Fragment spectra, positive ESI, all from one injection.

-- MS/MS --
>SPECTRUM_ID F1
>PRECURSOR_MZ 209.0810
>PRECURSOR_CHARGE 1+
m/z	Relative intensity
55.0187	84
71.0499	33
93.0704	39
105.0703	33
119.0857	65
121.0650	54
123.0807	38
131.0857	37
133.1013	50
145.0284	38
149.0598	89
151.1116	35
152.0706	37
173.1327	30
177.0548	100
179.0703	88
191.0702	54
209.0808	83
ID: Ion formula C11H13O4+; adduct and structure open. (p = 1.00). tR 3.0 min.
Peak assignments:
- 209.0808: C11H13O4+ precursor
- 191.0702: C11H11O3+ (loss of H2O)
- 179.0703: C10H11O3+ (loss of CH2O)
- 177.0548: C10H9O3+ (loss of CH4O)
- 149.0598: C9H9O2+ (loss of C2H4O2)
- 145.0284: C9H5O2+ (loss of C2H8O2)
- 131.0857: C10H11+ (loss of CH2O4)
- 123.0807: C8H11O+ (loss of C3H2O3)
- 121.0650: C8H9O+ (loss of C3H4O3)
- 119.0857: C9H11+ (loss of C2H2O4)
- 105.0703: C8H9+ (loss of C3H4O4)
- 93.0704: C7H9+ (loss of C4H4O4)
- 71.0499: C4H7O+ (loss of C7H6O3)
- 55.0187: C3H3O+ (loss of C8H10O3)

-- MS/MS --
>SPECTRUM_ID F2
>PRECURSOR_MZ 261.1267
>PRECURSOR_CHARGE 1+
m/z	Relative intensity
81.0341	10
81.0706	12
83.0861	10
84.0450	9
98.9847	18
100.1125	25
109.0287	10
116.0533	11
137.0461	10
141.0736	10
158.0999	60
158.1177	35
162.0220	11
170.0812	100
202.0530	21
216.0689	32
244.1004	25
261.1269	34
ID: Likely formula C11H20N2O3S ([M+H]+, ion C11H21N2O3S+). Class: Carboxylic acids and derivatives. (p = 0.81). tR 3.0 min.
Peak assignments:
- 261.1269: C11H21N2O3S+ precursor
- 244.1004: C11H18NO3S+ (loss of NH3)
- 216.0689: C9H14NO3S+ (loss of C2H7N)
- 202.0530: C8H12NO3S+ (loss of C3H9N)
- 170.0812: C8H12NO3+ (loss of C3H9NS)
- 162.0220: C5H8NO3S+ (loss of C6H13N)
- 158.1177: C8H16NO2+ (loss of C3H5NOS)
- 158.0999: C8H16NS+ (loss of C3H5NO3)
- 141.0736: C8H13S+ (loss of C3H8N2O3)
- 116.0533: C5H10NS+ (loss of C6H11NO3)
- 109.0287: C6H5O2+ (loss of C5H16N2OS)
- 100.1125: C6H14N+ (loss of C5H7NO3S)
- 84.0450: C4H6NO+ (loss of C7H15NO2S)
- 83.0861: C6H11+ (loss of C5H10N2O3S)
- 81.0706: C6H9+ (loss of C5H12N2O3S)
- 81.0341: C5H5O+ (loss of C6H16N2O2S)
Candidates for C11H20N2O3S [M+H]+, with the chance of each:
- 2-[(2-pentyl-1,3-thiazolidine-4-carbonyl)amino]acetic acid, CCCCCC1NC(C(=O)NCC(=O)O)CS1: 0.48
- something else: 0.52

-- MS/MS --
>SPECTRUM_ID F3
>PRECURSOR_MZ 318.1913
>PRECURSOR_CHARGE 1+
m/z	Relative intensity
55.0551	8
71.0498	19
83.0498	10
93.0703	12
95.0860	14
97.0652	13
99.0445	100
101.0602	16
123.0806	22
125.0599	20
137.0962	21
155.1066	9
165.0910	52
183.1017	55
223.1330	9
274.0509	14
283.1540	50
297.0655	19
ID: Likely formula C15H24O6 ([M+NH4]+, ion C15H28NO6+). (p = 0.92). tR 3.1 min.
Peak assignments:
- 283.1540: C15H23O5+ (loss of H2O + NH3)
- 223.1330: C13H19O3+ (loss of C2H9NO3)
- 183.1017: C10H15O3+ (loss of C5H13NO3)
- 165.0910: C10H13O2+ (loss of C5H15NO4)
- 155.1066: C9H15O2+ (loss of C6H13NO4)
- 137.0962: C9H13O+ (loss of C6H15NO5)
- 125.0599: C7H9O2+ (loss of C8H19NO4)
- 123.0806: C8H11O+ (loss of C7H17NO5)
- 101.0602: C5H9O2+
- 99.0445: C5H7O2+
- 97.0652: C6H9O+
- 95.0860: C7H11+
- 93.0703: C7H9+
- 83.0498: C5H7O+
- 71.0498: C4H7O+
- 55.0551: C4H7+

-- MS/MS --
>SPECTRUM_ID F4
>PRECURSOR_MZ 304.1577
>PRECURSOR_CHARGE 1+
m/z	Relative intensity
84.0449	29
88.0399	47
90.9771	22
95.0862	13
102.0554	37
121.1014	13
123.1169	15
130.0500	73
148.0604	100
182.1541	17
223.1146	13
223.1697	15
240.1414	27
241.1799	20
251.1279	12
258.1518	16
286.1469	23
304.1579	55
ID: Best ion formula, uncertain: C14H26NO4S+. (p = 0.70). tR 3.2 min.
Peak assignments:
- 304.1579: C14H26NO4S+ precursor
- 286.1469: C14H24NO3S+ (loss of H2O)
- 241.1799: C14H25O3+ (loss of HNOS)
- 240.1414: C13H22NOS+ (loss of CH2O2 + H2O)
- 223.1697: C14H23O2+ (loss of H3NO2S)
- 182.1541: C11H20NO+ (loss of C3H6O3S)
- 148.0604: C5H10NO4+ (loss of C9H16S)
- 130.0500: C5H8NO3+ (loss of C9H18OS)
- 123.1169: C9H15+ (loss of C5H11NO4S)
- 121.1014: C9H13+ (loss of C5H13NO4S)
- 102.0554: C4H8NO2+
- 95.0862: C7H11+
- 88.0399: C3H6NO2+
- 84.0449: C4H6NO+

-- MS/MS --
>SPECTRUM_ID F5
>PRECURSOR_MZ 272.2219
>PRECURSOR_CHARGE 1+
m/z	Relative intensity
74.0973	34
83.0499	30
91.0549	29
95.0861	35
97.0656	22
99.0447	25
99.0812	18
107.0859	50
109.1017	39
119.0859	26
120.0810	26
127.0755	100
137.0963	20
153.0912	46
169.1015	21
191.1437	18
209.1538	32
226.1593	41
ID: Ion formula C15H30NO3+; adduct and structure open. (p = 0.92). tR 3.2 min.
Peak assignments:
- 209.1538: C13H21O2+ (loss of C2H9NO)
- 191.1437: C13H19O+ (loss of C2H11NO2)
- 137.0963: C9H13O+ (loss of C6H17NO2)
- 127.0755: C7H11O2+ (loss of C8H19NO)
- 119.0859: C9H11+ (loss of C6H19NO3)
- 109.1017: C8H13+ (loss of C7H17NO3)
- 107.0859: C8H11+ (loss of C7H19NO3)
- 99.0812: C6H11O+ (loss of C9H19NO2)
- 99.0447: C5H7O2+ (loss of C10H23NO)
- 97.0656: C6H9O+ (loss of C9H21NO2)
- 95.0861: C7H11+ (loss of C8H19NO3)
- 91.0549: C7H7+ (loss of C8H23NO3)
- 83.0499: C5H7O+ (loss of C10H23NO2)

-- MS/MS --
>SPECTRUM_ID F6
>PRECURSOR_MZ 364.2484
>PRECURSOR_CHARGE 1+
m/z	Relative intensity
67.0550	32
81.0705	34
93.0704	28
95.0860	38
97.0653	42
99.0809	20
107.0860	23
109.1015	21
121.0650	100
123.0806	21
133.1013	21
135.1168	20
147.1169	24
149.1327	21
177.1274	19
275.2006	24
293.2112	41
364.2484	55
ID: Likely formula C21H30O4 ([M+NH4]+, ion C21H34NO4+). (p = 1.00). tR 3.4 min.
Peak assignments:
- 364.2484: C21H34NO4+ precursor
- 293.2112: C18H29O3+ (loss of C3H5NO)
- 275.2006: C18H27O2+ (loss of C3H7NO2)
- 177.1274: C12H17O+ (loss of C9H17NO3)
- 149.1327: C11H17+
- 147.1169: C11H15+
- 135.1168: C10H15+
- 133.1013: C10H13+
- 123.0806: C8H11O+
- 121.0650: C8H9O+
- 109.1015: C8H13+
- 107.0860: C8H11+
- 99.0809: C6H11O+
- 97.0653: C6H9O+
- 95.0860: C7H11+
- 93.0704: C7H9+
- 81.0705: C6H9+
- 67.0550: C5H7+
Candidates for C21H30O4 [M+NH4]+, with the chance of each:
- Corticosterone, CC12CCC(=O)C=C1CCC1C2C(O)CC2(C)C(C(=O)CO)CCC12: 0.09
- Algestone, CC(=O)C1(O)C(O)CC2C3CCC4=CC(=O)CCC4(C)C3CCC21C: 0.06
- Methyl 7,15-dihydroxydehydroabietate, COC(=O)C1(C)CCCC2(C)c3ccc(C(C)(C)O)cc3C(O)CC12: 0.04
- CC12CCC(=O)C=C1CCC1C2CCC23COC(O)(CO)C2CCC13: 0.04
- something else: 0.77

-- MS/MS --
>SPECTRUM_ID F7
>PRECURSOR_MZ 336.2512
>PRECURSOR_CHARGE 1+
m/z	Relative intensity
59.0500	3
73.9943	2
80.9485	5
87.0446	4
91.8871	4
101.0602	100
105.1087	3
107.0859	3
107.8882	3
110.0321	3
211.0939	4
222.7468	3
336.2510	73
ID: Ion formula C18H35NNaO3+; adduct and structure open. This ion alone may not settle the call. (p = 0.95). tR 4.1 min.
Peak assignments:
- 336.2510: C18H35NNaO3+ precursor
- 101.0602: C5H9O2+

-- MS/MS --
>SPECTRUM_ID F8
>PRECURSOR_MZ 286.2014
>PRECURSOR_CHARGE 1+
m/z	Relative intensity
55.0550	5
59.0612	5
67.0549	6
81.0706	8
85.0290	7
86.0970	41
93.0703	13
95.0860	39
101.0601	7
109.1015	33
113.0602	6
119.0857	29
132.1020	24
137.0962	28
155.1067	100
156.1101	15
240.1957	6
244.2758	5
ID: Ion formula C15H28NO4+; adduct and structure open. Class: Carboxylic acids and derivatives. (p = 1.00). tR 4.2 min.
Peak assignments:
- 240.1957: C14H26NO2+ (loss of CH2O2)
- 155.1067: C9H15O2+ (loss of C6H13NO2)
- 137.0962: C9H13O+ (loss of C6H15NO3)
- 132.1020: C6H14NO2+ (loss of C9H14O2)
- 119.0857: C9H11+ (loss of C6H17NO4)
- 113.0602: C6H9O2+ (loss of C9H19NO2)
- 109.1015: C8H13+ (loss of C7H15NO4)
- 101.0601: C5H9O2+ (loss of C10H19NO2)
- 95.0860: C7H11+ (loss of C8H17NO4)
- 93.0703: C7H9+ (loss of C8H19NO4)
- 86.0970: C5H12N+
- 85.0290: C4H5O2+
- 81.0706: C6H9+
- 67.0549: C5H7+
- 55.0550: C4H7+

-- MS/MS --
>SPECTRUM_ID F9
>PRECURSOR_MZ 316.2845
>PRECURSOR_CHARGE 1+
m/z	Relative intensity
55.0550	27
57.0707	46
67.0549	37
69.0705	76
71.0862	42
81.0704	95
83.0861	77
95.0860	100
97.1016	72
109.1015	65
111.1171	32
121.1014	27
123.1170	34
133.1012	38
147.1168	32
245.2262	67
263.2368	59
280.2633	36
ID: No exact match. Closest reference: Neodihydroprotolichesterinic acid, CC1C(=O)OC(CCCCCCCCCC(C)(C)C)C1C(=O)O ([M+NH4]+ 344.2795), shifted by -27.9949 (-CO). Ion C18H38NO3+, neutral C18H34O3. The scaffold is a hypothesis. tR 4.6 min.
Peak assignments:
- 263.2368: C18H31O+ (loss of 2 H2O + NH3)
- 245.2262: C18H29+ (loss of H9NO3)
- 147.1168: C11H15+ (loss of C7H23NO3)
- 133.1012: C10H13+ (loss of C8H25NO3)
- 123.1170: C9H15+ (loss of C9H23NO3)
- 121.1014: C9H13+ (loss of C9H25NO3)
- 111.1171: C8H15+
- 109.1015: C8H13+
- 97.1016: C7H13+
- 95.0860: C7H11+
- 83.0861: C6H11+
- 81.0704: C6H9+
- 71.0862: C5H11+
- 69.0705: C5H9+
- 67.0549: C5H7+
- 57.0707: C4H9+
- 55.0550: C4H7+

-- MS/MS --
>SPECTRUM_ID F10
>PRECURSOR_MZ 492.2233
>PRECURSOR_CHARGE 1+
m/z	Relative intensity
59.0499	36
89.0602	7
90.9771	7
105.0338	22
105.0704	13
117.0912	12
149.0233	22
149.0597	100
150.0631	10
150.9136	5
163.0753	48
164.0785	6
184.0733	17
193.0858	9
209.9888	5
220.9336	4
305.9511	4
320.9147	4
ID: Likely formula C25H30O9 ([M+NH4]+, ion C25H34NO9+). Class: Benzene and substituted derivatives. (p = 0.96). tR 4.7 min.
Peak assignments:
- 209.9888: C4H4NO9+
- 193.0858: C11H13O3+
- 184.0733: C9H12O4+•
- 163.0753: C10H11O2+
- 149.0597: C9H9O2+
- 149.0233: C8H5O3+
- 117.0912: C6H13O2+
- 105.0704: C8H9+
- 105.0338: C7H5O+
- 89.0602: C4H9O2+
- 59.0499: C3H7O+

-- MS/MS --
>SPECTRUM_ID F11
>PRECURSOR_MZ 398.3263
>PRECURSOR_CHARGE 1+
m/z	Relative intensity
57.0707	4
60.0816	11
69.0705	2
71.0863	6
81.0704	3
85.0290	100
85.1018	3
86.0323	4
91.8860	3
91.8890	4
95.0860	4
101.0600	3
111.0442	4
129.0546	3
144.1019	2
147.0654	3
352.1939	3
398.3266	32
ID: Ion formula C23H44NO4+; adduct and structure open. Class: Fatty Acyls. (p = 1.00). tR 5.1 min.
Peak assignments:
- 398.3266: C23H44NO4+ precursor
- 95.0860: C7H11+
- 85.0290: C4H5O2+
- 71.0863: C5H11+
- 60.0816: C3H10N+
- 57.0707: C4H9+

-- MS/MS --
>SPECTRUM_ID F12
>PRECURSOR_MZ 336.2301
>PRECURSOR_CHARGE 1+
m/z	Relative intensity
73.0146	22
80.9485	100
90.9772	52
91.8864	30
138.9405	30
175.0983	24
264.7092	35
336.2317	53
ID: Unknown. tR 5.2 min.

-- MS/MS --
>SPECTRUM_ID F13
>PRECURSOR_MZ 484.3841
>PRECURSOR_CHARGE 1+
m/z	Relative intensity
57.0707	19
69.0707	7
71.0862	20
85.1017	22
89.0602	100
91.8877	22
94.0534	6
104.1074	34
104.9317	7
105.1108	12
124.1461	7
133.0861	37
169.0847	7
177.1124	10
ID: Ion formula C24H54NO8+; adduct and structure open. Class: Organooxygen compounds. (p = 0.99). tR 5.4 min.
Peak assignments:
- 177.1124: C8H17O4+
- 133.0861: C6H13O3+
- 89.0602: C4H9O2+
- 85.1017: C6H13+
- 71.0862: C5H11+
- 69.0707: C5H9+
- 57.0707: C4H9+

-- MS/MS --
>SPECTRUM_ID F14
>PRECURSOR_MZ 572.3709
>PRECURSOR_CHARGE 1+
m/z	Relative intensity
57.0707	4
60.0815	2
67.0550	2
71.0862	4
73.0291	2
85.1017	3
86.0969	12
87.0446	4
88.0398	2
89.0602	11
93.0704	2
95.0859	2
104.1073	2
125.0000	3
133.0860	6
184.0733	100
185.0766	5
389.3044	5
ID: LPC 22:4, C30H54NO7P, [M+H]+; lysophosphatidylcholine by its class-specific fragments. The chain is known only by its carbons and double bonds. tR 5.4 min.
Peak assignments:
- 184.0733: C5H15NO4P+
- 86.0969: C5H12N+
- 71.0862: C5H11+
- 57.0707: C4H9+

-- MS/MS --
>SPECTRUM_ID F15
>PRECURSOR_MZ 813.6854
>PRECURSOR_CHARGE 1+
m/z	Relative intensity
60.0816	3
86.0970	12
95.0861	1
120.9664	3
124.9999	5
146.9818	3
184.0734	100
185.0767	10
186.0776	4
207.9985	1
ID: [M+H]+ of SM 42:2;O2, C47H93N2O6P. (p = 0.99). tR 7.0 min.
Peak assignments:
- 184.0734: C5H15NO4P+
- 124.9999: C2H6O4P+
- 86.0970: C5H12N+

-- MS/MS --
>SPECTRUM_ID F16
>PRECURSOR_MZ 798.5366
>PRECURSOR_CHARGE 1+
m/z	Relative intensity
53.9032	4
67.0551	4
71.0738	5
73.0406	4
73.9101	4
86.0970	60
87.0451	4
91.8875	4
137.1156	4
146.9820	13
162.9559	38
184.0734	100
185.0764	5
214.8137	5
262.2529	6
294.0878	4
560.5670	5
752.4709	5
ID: No annotation. tR 7.0 min.

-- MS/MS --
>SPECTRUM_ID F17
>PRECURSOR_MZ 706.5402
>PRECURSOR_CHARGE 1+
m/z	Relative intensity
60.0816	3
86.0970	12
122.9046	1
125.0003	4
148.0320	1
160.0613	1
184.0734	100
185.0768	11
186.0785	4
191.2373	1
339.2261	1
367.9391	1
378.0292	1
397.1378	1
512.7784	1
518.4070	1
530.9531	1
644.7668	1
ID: Fragments are those of a phosphatidylcholine. Mass fits PC 30:0, C38H76NO8P, as [M+H]+. tR 7.0 min.
Peak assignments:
- 184.0734: C5H15NO4P+
- 125.0003: C2H6O4P+
- 86.0970: C5H12N+

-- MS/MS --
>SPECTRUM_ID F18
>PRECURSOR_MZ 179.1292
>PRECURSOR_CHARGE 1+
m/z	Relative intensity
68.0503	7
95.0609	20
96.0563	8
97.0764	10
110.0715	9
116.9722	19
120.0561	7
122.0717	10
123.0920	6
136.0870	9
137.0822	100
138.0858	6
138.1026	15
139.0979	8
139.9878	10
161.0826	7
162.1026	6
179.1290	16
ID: Ion formula C9H15N4+; adduct and structure open. (p = 1.00). tR 7.6 min.
Peak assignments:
- 179.1290: C9H15N4+ precursor
- 162.1026: C9H12N3+ (loss of NH3)
- 139.0979: C6H11N4+ (loss of C3H4)
- 138.1026: C7H12N3+ (loss of C2H3N)
- 137.0822: C6H9N4+ (loss of C3H6)
- 136.0870: C7H10N3+ (loss of C2H5N)
- 123.0920: C7H11N2+ (loss of C2H4N2)
- 122.0717: C6H8N3+ (loss of C3H7N)
- 120.0561: C6H6N3+ (loss of C3H9N)
- 110.0715: C5H8N3+ (loss of C4H7N)
- 97.0764: C5H9N2+ (loss of C4H6N2)
- 96.0563: C4H6N3+ (loss of C5H9N)
- 95.0609: C5H7N2+ (loss of C4H8N2)
- 68.0503: C4H6N+ (loss of C5H9N3)

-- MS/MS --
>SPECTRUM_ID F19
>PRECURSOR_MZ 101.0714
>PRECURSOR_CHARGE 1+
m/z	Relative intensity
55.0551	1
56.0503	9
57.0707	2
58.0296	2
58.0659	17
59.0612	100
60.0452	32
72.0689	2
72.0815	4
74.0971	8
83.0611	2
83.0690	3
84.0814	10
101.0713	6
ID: Ion formula C4H9N2O+; adduct and structure open. (p = 1.00). tR 7.8 min.
Peak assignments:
- 101.0713: C4H9N2O+ precursor
- 60.0452: C2H6NO+ (loss of C2H3N)
- 59.0612: C2H7N2+ (loss of C2H2O)
- 58.0659: C3H8N+ (loss of HNCO)
- 56.0503: C3H6N+ (loss of CH3NO)

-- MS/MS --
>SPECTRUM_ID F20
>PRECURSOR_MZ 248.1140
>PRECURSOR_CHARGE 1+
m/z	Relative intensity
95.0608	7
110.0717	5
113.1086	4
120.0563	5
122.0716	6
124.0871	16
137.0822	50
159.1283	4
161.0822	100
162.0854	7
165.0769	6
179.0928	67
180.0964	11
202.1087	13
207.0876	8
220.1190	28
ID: Best ion formula, uncertain: C11H14N5O2+. (p = 0.61). tR 7.9 min.
Peak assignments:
- 220.1190: C10H14N5O+ (loss of CO)
- 207.0876: C9H11N4O2+ (loss of C2H3N)
- 202.1087: C10H12N5+ (loss of CH2O2)
- 179.0928: C8H11N4O+ (loss of C3H3NO)
- 165.0769: C7H9N4O+ (loss of C4H5NO)
- 161.0822: C8H9N4+ (loss of C3H5NO2)
- 137.0822: C6H9N4+ (loss of C5H5NO2)
- 124.0871: C6H10N3+ (loss of C5H4N2O2)
- 122.0716: C6H8N3+ (loss of C5H6N2O2)
- 120.0563: C6H6N3+ (loss of C5H8N2O2)
- 110.0717: C5H8N3+ (loss of C6H6N2O2)
- 95.0608: C5H7N2+ (loss of C6H7N3O2)

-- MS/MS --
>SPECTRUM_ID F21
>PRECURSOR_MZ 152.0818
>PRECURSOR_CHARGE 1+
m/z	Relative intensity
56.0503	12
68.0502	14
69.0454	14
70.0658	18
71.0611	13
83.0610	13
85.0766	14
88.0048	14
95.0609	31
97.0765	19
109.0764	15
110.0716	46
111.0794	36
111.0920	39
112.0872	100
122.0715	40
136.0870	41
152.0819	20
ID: Ion formula C7H10N3O+; adduct and structure open. (p = 1.00). tR 8.1 min.
Peak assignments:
- 152.0819: C7H10N3O+ precursor
- 122.0715: C6H8N3+ (loss of CH2O)
- 110.0716: C5H8N3+ (loss of C2H2O)
- 109.0764: C6H9N2+ (loss of HNCO)
- 97.0765: C5H9N2+ (loss of C2HNO)
- 95.0609: C5H7N2+ (loss of C2H3NO)
- 85.0766: C4H9N2+ (loss of C3HNO)
- 83.0610: C4H7N2+ (loss of C3H3NO)
- 71.0611: C3H7N2+ (loss of C4H3NO)
- 70.0658: C4H8N+ (loss of C3H2N2O)
- 69.0454: C3H5N2+ (loss of C4H5NO)
- 68.0502: C4H6N+ (loss of C3H4N2O)
- 56.0503: C3H6N+ (loss of C4H4N2O)

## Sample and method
Species: Homo sapiens
MS platform: Q Exactive
Study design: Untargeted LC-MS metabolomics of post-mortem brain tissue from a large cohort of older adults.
Sample metadata: material: brain tissue
Title: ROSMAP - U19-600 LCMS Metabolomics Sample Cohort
